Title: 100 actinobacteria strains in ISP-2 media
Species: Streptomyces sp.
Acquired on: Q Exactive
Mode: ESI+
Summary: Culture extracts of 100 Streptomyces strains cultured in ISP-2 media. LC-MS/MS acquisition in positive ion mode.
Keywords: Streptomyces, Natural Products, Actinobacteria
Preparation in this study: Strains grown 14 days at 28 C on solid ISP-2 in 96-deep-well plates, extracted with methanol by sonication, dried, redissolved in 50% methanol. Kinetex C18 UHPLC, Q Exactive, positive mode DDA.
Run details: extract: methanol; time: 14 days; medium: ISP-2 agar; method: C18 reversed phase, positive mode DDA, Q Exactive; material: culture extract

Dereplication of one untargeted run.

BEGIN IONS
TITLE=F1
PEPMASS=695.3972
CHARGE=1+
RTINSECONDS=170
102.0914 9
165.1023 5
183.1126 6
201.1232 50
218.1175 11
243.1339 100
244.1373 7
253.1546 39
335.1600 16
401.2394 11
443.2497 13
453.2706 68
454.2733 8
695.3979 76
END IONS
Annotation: C33H55N6O10+; most likely C33H54N6O10 as [M+H]+. No structure assigned.
Structure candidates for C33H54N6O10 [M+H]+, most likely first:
CC(=O)N(O)CCCCCNC(=O)CCC(=O)N(O)CCCCCNC(=O)CCC(=O)N(O)CCCCCNC(=O)COc1ccccc1: 9%
CC(=O)N(O)CCCCCNC(=O)CCC(=O)N(O)CCCCCNC(=O)CCC(=O)N(O)CCCCCNC(=O)Cc1ccc(O)cc1 (in silico): 5%
other: 86%
Peak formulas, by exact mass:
102.0914: C5H12NO+
165.1023: C9H13N2O+
183.1126: C9H15N2O2+
201.1232: C9H17N2O3+
218.1175: C13H16NO2+
243.1339: C11H19N2O4+
253.1546: C13H21N2O3+
335.1600: C17H23N2O5+
443.2497: C20H35N4O7+
695.3979: precursor

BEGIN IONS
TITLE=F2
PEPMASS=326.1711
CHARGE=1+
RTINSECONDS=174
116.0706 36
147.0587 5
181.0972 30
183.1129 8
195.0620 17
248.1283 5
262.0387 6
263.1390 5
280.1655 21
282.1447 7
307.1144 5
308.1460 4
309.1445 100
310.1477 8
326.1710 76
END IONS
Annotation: The ion is C15H24N3O5+. Possibly formed in the source.
Peak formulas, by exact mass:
116.0706: C5H10NO2+
181.0972: C9H13N2O2+ loss of C6H11NO3
183.1129: C9H15N2O2+ loss of C6H9NO3
248.1283: C14H18NO3+ loss of CH6N2O2
263.1390: C14H19N2O3+ loss of CH5NO2
280.1655: C14H22N3O3+ loss of CH2O2
282.1447: C13H20N3O4+ loss of C2H4O
309.1445: C15H21N2O5+ loss of NH3
326.1710: precursor

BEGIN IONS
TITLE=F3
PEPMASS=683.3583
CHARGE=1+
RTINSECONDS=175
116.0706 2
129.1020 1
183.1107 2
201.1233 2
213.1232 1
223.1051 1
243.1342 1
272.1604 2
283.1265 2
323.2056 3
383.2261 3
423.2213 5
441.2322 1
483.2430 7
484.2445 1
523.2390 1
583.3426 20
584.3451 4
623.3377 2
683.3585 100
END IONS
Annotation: C29H52N6NaO11+; most likely C29H52N6O11 as [M+Na]+. No structure assigned. Class: Fatty Acyls.
Structure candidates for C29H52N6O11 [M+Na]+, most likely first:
N-Succinyldesferrioxamine B, CC(=O)N(O)CCCCCNC(=O)CCC(=O)N(O)CCCCCNC(=O)CCC(=O)N(O)CCCCCNC(=O)CCC(=O)O: 31%
Fulvivirgamide B2, CC(=O)NCCCCCN(O)C(=O)CCC(=O)NCCCCCN(O)C(=O)CCC(=O)NCCCCCN(O)C(=O)CCC(=O)O: 5%
other: 64%
Peak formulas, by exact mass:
116.0706: C5H10NO2+
129.1020: C6H13N2O+
183.1107: C7H16N2NaO2+
201.1233: C9H17N2O3+
213.1232: C10H17N2O3+
223.1051: C9H16N2NaO3+
272.1604: C12H22N3O4+
283.1265: C11H20N2NaO5+
583.3426: C25H48N6NaO8+ loss of C4H4O3
623.3377: C27H48N6NaO9+ loss of C2H4O2
683.3585: precursor
